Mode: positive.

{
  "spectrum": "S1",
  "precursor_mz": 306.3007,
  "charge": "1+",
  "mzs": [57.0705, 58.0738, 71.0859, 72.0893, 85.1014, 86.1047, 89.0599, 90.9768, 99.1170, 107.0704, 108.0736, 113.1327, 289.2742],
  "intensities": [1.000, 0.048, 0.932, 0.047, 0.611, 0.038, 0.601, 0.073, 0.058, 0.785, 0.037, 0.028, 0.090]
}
Assigned ions: 107.0704 C4H11O3+, 71.0859 C5H11+, 57.0705 C4H9+. Ion C17H40NO3+, likely [M+NH4]+ of C17H36O3; structure open. (p = 0.98). Retention 357 s.
Possible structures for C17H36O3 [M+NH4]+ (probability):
- 2-(2-tridecoxyethoxy)ethanol, CCCCCCCCCCCCCOCCOCCO (0.17)
- not listed (0.83)

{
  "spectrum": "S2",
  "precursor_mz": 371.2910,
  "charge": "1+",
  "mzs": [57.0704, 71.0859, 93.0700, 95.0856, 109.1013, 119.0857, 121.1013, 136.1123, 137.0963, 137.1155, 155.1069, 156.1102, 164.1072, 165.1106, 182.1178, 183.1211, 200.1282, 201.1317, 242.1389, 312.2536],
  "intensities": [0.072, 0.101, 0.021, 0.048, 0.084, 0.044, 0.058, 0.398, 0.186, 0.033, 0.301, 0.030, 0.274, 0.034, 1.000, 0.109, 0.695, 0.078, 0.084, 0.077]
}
Main product ions: 200.1282 C10H18NO3+, 182.1178 C10H16NO2+. Ion C20H39N2O4+, likely [M+NH4]+ of C20H35NO4; structure open. (p = 0.99). Retention 358 s.

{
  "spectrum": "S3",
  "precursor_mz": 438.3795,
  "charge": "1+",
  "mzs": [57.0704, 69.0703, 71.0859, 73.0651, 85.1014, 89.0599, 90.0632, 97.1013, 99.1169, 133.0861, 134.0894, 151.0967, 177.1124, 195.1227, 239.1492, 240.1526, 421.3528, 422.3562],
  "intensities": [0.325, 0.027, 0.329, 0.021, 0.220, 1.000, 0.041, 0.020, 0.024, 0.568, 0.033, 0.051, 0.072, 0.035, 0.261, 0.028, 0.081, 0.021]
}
Fragment formulas: 421.3528 C23H49O6+, 239.1492 C10H23O6+, 151.0967 C6H15O4+, 85.1014 C6H13+, 71.0859 C5H11+, 57.0704 C4H9+. Ion C23H52NO6+, likely [M+NH4]+ of C23H48O6; structure open. Likely class: Organooxygen compounds. (p = 0.99). Retention 358 s.
Possible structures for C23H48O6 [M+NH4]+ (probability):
- 2-[2-[2-[2-(2-tridecoxyethoxy)ethoxy]ethoxy]ethoxy]ethanol, CCCCCCCCCCCCCOCCOCCOCCOCCOCCO (0.30)
- not listed (0.70)

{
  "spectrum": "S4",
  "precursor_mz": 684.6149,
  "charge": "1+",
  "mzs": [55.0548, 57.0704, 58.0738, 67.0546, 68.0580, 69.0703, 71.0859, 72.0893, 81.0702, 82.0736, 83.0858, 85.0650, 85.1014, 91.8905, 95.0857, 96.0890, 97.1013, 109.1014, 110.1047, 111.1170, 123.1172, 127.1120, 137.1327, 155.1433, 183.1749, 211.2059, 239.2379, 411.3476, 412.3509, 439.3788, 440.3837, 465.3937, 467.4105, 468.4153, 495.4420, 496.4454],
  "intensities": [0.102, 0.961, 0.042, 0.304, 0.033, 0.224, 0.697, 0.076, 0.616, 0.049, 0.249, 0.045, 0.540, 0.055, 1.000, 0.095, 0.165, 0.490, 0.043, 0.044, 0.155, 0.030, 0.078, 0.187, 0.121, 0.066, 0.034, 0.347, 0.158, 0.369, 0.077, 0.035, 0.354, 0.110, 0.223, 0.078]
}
Peaks explained: 95.0857 C7H11+, 71.0859 C5H11+, 57.0704 C4H9+. Lipid: TG 38:0 (C41H78O6, [M+NH4]+). Retention 360 s.

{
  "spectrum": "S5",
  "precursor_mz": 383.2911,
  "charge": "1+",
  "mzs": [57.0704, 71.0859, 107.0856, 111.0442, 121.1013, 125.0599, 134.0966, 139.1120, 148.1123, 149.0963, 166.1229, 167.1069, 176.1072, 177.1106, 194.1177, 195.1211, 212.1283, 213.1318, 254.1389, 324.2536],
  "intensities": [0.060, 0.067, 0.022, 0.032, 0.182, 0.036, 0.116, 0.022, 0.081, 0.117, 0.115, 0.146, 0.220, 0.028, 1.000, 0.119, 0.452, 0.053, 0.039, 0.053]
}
Fragments: 212.1283 C11H18NO3+, 194.1177 C11H16NO2+, 176.1072 C11H14NO+, 167.1069 C10H15O2+, 149.0963 C10H13O+, 121.1013 C9H13+. Ion C21H39N2O4+, likely [M+NH4]+ of C21H35NO4; structure open. (p = 0.98). Retention 363 s.

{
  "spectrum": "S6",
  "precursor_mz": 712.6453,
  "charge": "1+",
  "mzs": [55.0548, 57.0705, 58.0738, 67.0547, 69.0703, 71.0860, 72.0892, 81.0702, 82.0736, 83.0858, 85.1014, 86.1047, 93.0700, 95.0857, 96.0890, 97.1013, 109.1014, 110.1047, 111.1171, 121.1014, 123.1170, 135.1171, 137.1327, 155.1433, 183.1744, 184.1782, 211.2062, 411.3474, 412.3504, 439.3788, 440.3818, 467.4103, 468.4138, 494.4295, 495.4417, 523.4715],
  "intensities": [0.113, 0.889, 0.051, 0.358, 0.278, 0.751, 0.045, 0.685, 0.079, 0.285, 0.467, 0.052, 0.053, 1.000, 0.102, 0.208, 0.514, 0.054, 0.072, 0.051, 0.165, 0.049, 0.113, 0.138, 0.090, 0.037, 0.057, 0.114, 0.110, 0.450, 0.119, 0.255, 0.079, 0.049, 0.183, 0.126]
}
Peaks explained: 95.0857 C7H11+, 57.0705 C4H9+. Level 3: TG 40:0 | C43H82O6 | [M+NH4]+. Retention 371 s.

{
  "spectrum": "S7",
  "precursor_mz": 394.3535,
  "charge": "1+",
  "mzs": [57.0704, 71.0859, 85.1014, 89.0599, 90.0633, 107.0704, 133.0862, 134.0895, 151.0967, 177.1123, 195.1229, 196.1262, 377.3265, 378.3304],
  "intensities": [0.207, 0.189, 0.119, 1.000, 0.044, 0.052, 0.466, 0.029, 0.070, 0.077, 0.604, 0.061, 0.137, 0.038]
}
Fragments: 195.1229 C8H19O5+, 57.0704 C4H9+. Ion C21H48NO5+, likely [M+NH4]+ of C21H44O5; structure open. Likely class: Organooxygen compounds. (p = 0.99). Retention 372 s.
Possible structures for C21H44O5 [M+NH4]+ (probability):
- 2-[2-[2-(2-tridecoxyethoxy)ethoxy]ethoxy]ethanol, CCCCCCCCCCCCCOCCOCCOCCOCCO (0.30)
- 2-[2-[2-[2-(11-methyldodecoxy)ethoxy]ethoxy]ethoxy]ethanol, CC(C)CCCCCCCCCCOCCOCCOCCOCCO (0.05)
- not listed (0.65)

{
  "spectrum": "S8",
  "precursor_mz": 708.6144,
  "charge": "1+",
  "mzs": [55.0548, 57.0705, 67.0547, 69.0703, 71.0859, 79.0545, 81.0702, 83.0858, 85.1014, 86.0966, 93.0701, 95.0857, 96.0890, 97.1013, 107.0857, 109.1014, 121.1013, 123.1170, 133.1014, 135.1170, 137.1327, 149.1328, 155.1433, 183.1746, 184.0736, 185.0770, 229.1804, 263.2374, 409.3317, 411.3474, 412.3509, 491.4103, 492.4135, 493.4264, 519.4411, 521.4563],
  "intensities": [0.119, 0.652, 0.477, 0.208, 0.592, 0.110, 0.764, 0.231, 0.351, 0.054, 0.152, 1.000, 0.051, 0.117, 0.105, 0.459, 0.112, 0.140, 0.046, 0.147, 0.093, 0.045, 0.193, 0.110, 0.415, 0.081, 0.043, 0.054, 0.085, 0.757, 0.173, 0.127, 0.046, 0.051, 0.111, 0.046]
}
Peaks explained: 95.0857 C7H11+, 81.0702 C6H9+. triacylglycerol; TG 40:2; C43H78O6; [M+NH4]+. Retention 376 s.

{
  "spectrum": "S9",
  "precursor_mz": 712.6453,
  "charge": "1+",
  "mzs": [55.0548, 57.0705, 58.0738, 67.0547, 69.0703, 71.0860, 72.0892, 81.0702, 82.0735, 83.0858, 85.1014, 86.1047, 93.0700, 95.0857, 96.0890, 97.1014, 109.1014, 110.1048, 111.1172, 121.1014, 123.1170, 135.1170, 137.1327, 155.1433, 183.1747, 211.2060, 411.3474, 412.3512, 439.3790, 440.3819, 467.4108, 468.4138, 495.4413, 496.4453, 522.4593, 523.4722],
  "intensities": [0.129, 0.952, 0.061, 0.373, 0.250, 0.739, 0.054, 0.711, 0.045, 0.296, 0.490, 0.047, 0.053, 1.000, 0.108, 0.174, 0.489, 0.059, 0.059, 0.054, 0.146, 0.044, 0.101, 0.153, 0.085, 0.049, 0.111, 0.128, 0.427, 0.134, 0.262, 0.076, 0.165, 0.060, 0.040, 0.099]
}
Assigned ions: 95.0857 C7H11+, 57.0705 C4H9+. Level 3: TG 40:0 | C43H82O6 | [M+NH4]+. Retention 382 s.

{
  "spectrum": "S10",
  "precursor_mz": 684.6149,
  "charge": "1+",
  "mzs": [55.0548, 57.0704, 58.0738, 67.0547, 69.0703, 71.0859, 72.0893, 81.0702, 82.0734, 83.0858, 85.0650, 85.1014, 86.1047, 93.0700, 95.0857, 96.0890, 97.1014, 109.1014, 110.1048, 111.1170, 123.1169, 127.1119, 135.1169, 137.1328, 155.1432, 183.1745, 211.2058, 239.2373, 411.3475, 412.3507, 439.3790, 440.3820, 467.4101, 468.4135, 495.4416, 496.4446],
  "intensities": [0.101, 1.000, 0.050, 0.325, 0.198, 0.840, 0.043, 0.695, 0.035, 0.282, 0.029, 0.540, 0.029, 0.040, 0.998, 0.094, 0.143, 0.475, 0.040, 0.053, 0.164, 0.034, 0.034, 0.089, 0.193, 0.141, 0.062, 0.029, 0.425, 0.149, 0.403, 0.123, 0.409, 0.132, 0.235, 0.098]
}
Lipid: TG 38:0 (C41H78O6, [M+NH4]+). Retention 382 s.

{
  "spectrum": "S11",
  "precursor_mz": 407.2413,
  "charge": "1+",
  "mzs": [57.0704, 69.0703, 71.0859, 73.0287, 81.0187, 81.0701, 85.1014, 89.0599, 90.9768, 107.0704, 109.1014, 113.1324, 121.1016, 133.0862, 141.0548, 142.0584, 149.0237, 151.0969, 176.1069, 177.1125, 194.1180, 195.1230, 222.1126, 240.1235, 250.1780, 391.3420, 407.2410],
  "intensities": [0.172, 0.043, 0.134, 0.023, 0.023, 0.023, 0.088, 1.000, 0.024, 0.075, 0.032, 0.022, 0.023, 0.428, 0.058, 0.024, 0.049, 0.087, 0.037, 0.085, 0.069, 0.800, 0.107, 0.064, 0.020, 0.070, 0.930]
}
Ion C21H36NaO6+, likely [M+Na]+ of C21H36O6; structure open. This ion alone may not settle the call. (p = 0.90). Retention 383 s.

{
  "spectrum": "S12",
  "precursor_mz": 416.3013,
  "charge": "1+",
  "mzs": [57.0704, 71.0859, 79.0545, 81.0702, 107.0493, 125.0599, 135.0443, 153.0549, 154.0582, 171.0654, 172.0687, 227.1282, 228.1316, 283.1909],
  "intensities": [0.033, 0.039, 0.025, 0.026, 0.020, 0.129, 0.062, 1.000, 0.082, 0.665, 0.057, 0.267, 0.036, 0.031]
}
Main product ions: 227.1282 C12H19O4+, 171.0654 C8H11O4+, 153.0549 C8H9O3+. The ion is C22H42NO6+. (p = 0.94). Retention 385 s.

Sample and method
Organism: Mus musculus
Mass spectrometer: Q Exactive
Study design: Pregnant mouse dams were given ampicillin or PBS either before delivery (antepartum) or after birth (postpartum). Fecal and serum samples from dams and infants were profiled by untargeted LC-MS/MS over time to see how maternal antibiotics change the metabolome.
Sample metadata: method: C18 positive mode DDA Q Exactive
Project: Maternal Infant Mouse Antibiotics
